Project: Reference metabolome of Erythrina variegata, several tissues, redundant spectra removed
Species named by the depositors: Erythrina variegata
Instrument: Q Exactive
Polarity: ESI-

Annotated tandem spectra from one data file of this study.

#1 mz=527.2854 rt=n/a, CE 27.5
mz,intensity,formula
527.2859,100,precursor
277.2170,48,C18H29O2-
267.0722,6,C9H15O9-
249.0610,6,C9H13O8-
113.0244,25,C5H5O3-
99.0087,9,C4H3O3-
85.0294,19,C4H5O2-
75.0087,13,C2H3O3-
71.0138,15,C3H3O2-
59.0138,11,C2H3O2-
Annotation?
Likely formula C27H44O10 ([M-H]-, ion C27H43O10-). (p = 0.99).
Ranked candidates for C27H44O10 [M-H]-: CCC=CCC=CCC=CCCCCCCCC(=O)OCC(O)COC1OC(C(=O)O)C(O)C(O)C1O (in silico), p=0.15; CCC=CCC=CCC=CCCCCCCCC(=O)OCC(CO)OC1OC(C(=O)O)C(O)C(O)C1O (in silico), p=0.03; something else, p=0.82

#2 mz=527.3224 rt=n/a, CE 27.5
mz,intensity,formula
485.3111,10,
467.3007,16,C26H43O7- (C2H4O2 lost)
161.0456,4,C6H9O5-
113.0244,8,C5H5O3-
101.0244,6,C4H5O3-
85.0294,6,C4H5O2-
73.0293,4,C3H5O2-
71.0138,12,C3H3O2-
59.0138,100,C2H3O2-
What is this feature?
Level 3: related to the [M+HCOO]- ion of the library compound, CC1(O)CC23CCC4C(C)(C)C(OC5OC(CO)C(O)C(O)C5O)CCC4(C)C2CCC1C3, with +CH2 (+14.0157 Da). 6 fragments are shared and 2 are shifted. Ion C28H47O9-, neutral C27H46O7. Most simply one more CH2 (methylated form or homolog), position undetermined.

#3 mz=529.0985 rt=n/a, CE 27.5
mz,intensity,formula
469.0775,5,C23H17O11- (C2H4O2 lost)
426.0905,5,
425.0876,100,C22H17O9-
353.0664,34,C19H13O7-
281.0453,23,C16H9O5-
269.0451,22,C15H9O5-
268.0375,66,C15H8O5-•
247.0974,5,C14H15O4-
96.9600,5,
59.0138,25,C2H3O2-
What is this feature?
Likely formula C25H22O13 ([M-H]-, ion C25H21O13-). Likely class: Flavonoids. (p = 0.93)

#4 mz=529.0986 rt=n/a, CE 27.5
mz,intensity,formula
426.0903,5,
425.0874,100,C22H17O9-
365.0664,13,C20H13O7-
297.0402,9,C16H9O6-
269.0452,62,C15H9O5-
268.0374,70,C15H8O5-•
151.0037,7,
149.0244,6,C8H5O3-
117.0346,7,C8H5O-
59.0137,23,C2H3O2-
Annotation?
Likely formula C25H22O13 ([M-H]-, ion C25H21O13-). (p = 0.93)

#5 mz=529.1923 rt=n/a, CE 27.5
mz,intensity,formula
529.1925,83,precursor
323.1345,22,C13H23O9-
265.0717,100,C13H13O6-
223.0611,56,C11H11O5-
221.0817,36,C12H13O4-
206.0583,31,C11H10O4-•
164.0479,31,C9H8O3-•
149.0244,38,C8H5O3-
96.9601,53,
59.0138,22,C2H3O2-
Best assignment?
Likely formula C24H34O13 ([M-H]-, ion C24H33O13-). (p = 0.99)

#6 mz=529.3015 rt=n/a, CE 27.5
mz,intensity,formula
294.2152,5,
293.2120,100,C18H29O3-
275.2014,5,C18H27O2-
253.0927,31,C9H17O8-
223.1338,6,C13H19O3-
195.1387,9,C12H19O2-
101.0244,6,C4H5O3-
89.0244,5,C3H5O3-
71.0138,5,C3H3O2-
59.0137,8,C2H3O2-
Identity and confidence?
Composition C27H45O10-; not identified further. Likely class: Fatty Acyls. (p = 1.00)

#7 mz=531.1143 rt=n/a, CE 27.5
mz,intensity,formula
531.1140,100,precursor
471.0939,6,C23H19O11- (C2H4O2 lost)
441.0827,7,C22H17O10- (C3H6O3 lost)
411.0719,20,C21H15O9-
381.0615,25,C20H13O8-
351.0508,54,C19H11O7-
323.0559,8,C18H11O6-
322.0478,7,C18H10O6-•
295.0609,12,C17H11O5-
96.9601,8,
Identity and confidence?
Composition C25H23O13-; not identified further. (p = 0.99)

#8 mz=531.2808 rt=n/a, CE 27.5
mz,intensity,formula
310.2109,5,
309.2068,100,C18H29O4-
291.1962,26,C18H27O3-
165.1280,4,C11H17O-
97.0295,5,C5H5O2-
59.0138,45,C2H3O2-
What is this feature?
Tentative composition C26H43O11-. (p = 0.51)

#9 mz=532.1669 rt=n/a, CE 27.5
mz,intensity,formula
370.1138,100,C16H20NO9-
328.1033,20,C14H18NO8-
148.0404,27,C8H6NO2-
121.0295,42,C7H5O2-
113.0245,15,C5H5O3-
101.0244,45,C4H5O3-
83.0138,15,C4H3O2-
73.0294,55,C3H5O2-
71.0138,32,C3H3O2-
59.0138,63,C2H3O2-
Best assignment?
Composition C22H30NO14-; not identified further. (p = 0.98)

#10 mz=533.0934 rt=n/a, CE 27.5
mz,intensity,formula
489.1032,40,C23H21O12- (CO2 lost)
357.0614,17,C18H13O8-
353.0666,11,C19H13O7-
327.0506,100,C17H11O7-
299.0553,21,C16H11O6-
297.0395,12,
284.0322,9,
133.0294,15,C8H5O2-
88.9879,8,C2HO4-
59.0138,8,C2H3O2-
Best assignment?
Likely formula C24H22O14 ([M-H]-, ion C24H21O14-). (p = 0.99).
Ranked candidates for C24H22O14 [M-H]-: O=C(O)CC(=O)OCC1OC(c2c(O)cc3oc(-c4ccc(O)c(O)c4)cc(=O)c3c2O)C(O)C(O)C1O, p=0.12; O=C(O)CC(=O)OCC1OC(c2c(O)cc(O)c3c(=O)cc(-c4ccc(O)c(O)c4)oc23)C(O)C(O)C1O (in silico), p=0.11; O=C(O)CC(=O)OC1C(c2c(O)cc(O)c3c(=O)cc(-c4ccc(O)c(O)c4)oc23)OC(CO)C(O)C1O, p=0.03; something else, p=0.74

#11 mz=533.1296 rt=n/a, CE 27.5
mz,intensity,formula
489.1021,19,
473.1085,51,C23H21O11- (C2H4O2 lost)
353.1024,41,C20H17O6-
341.1030,15,C19H17O6-
285.0396,17,
284.0328,12,C15H8O6-•
269.0451,100,C15H9O5-
268.0374,58,C15H8O5-•
71.0138,12,C3H3O2-
59.0138,30,C2H3O2-
What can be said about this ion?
Composition C25H25O13-; not identified further. (p = 0.96)

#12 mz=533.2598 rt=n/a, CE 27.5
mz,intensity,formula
490.2728,6,
489.2701,100,C24H41O10- (CO2 lost)
447.2597,22,C22H39O9- (C3H2O3 lost)
285.2061,7,
123.0088,6,
101.0244,10,C4H5O3-
85.0294,7,C4H5O2-
73.0294,5,C3H5O2-
71.0138,11,C3H3O2-
59.0138,35,C2H3O2-
What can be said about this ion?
Likely formula C25H42O12 ([M-H]-, ion C25H41O12-). (p = 0.97)

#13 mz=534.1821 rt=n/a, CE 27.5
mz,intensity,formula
161.0454,17,C6H9O5-
149.0454,10,C5H9O5-
113.0245,10,C5H5O3-
101.0244,36,C4H5O3-
89.0244,7,C3H5O3-
83.0138,10,C4H3O2-
73.0294,36,C3H5O2-
71.0138,22,C3H3O2-
61.9883,100,
59.0137,66,C2H3O2-
Which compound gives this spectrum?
Level 4: C22H32NO14-.

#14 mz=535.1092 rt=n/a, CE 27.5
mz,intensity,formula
491.1200,15,C23H23O12- (CO2 lost)
329.0664,15,C17H13O7-
287.0562,47,C15H11O6-
269.1392,19,
161.0244,38,C9H5O3-
125.0244,100,C6H5O3-
71.0138,13,C3H3O2-
61.9883,14,
59.0138,41,C2H3O2-
57.0345,16,C3H5O-
Which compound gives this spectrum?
Composition C24H23O14-; not identified further. (p = 1.00)

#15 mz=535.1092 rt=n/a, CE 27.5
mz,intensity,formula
491.1188,25,C23H23O12- (CO2 lost)
287.0562,7,C15H11O6-
161.0243,14,C9H5O3-
125.0244,100,C6H5O3-
83.0138,7,C4H3O2-
61.9883,11,
59.0137,18,C2H3O2-
57.0344,16,C3H5O-
Best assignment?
Composition C24H23O14-; not identified further. (p = 1.00)

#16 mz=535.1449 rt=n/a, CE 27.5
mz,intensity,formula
287.0923,100,C16H15O5-
181.0506,11,C9H9O4-
165.0192,26,C8H5O4-
123.0452,34,C7H7O2-
108.0217,16,C6H4O2-•
89.0244,14,C3H5O3-
82.9541,14,
71.0138,15,C3H3O2-
61.9883,41,
59.0138,38,C2H3O2-
Which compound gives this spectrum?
Composition C25H27O13-; not identified further. (p = 0.99)

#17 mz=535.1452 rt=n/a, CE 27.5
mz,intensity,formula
287.0923,100,C16H15O5-
181.0505,12,C9H9O4-
179.0348,10,C9H7O4-
166.0270,11,C8H6O4-•
165.0192,24,C8H5O4-
123.0452,35,C7H7O2-
108.0216,13,C6H4O2-•
82.9541,15,
61.9883,16,
59.0138,14,C2H3O2-
Which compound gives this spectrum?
Composition C25H27O13-; not identified further. (p = 0.99)

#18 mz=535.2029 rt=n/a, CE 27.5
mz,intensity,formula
287.1499,42,C14H23O6-
227.1285,11,C12H19O4-
125.0244,32,C6H5O3-
101.0244,26,C4H5O3-
99.0452,69,C5H7O2-
88.9880,32,C2HO4-
73.0294,10,C3H5O2-
71.0138,11,C3H3O2-
59.0138,100,C2H3O2-
57.0345,65,C3H5O-
Annotation?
Tentative composition C23H35O14-. (p = 0.88)

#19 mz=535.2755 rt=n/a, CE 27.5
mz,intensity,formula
491.2859,100,C24H43O10- (CO2 lost)
449.2754,32,C22H41O9- (C3H2O3 lost)
431.2652,12,C22H39O8-
337.1081,19,
313.0717,19,
287.2223,25,C16H31O4-
101.0245,11,C4H5O3-
71.0138,20,C3H3O2-
61.9883,23,
59.0138,54,C2H3O2-
What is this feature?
Composition C25H43O12-; not identified further. Likely class: Fatty Acyls. (p = 0.99)

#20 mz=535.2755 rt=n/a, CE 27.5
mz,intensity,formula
491.2859,100,C24H43O10- (CO2 lost)
449.2754,32,C22H41O9- (C3H2O3 lost)
431.2652,12,C22H39O8-
337.1081,19,
313.0717,19,
287.2223,25,C16H31O4-
101.0245,11,C4H5O3-
71.0138,20,C3H3O2-
61.9883,23,
59.0138,54,C2H3O2-
Identity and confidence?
Composition C25H43O12-; not identified further. Likely class: Fatty Acyls. (p = 0.99)
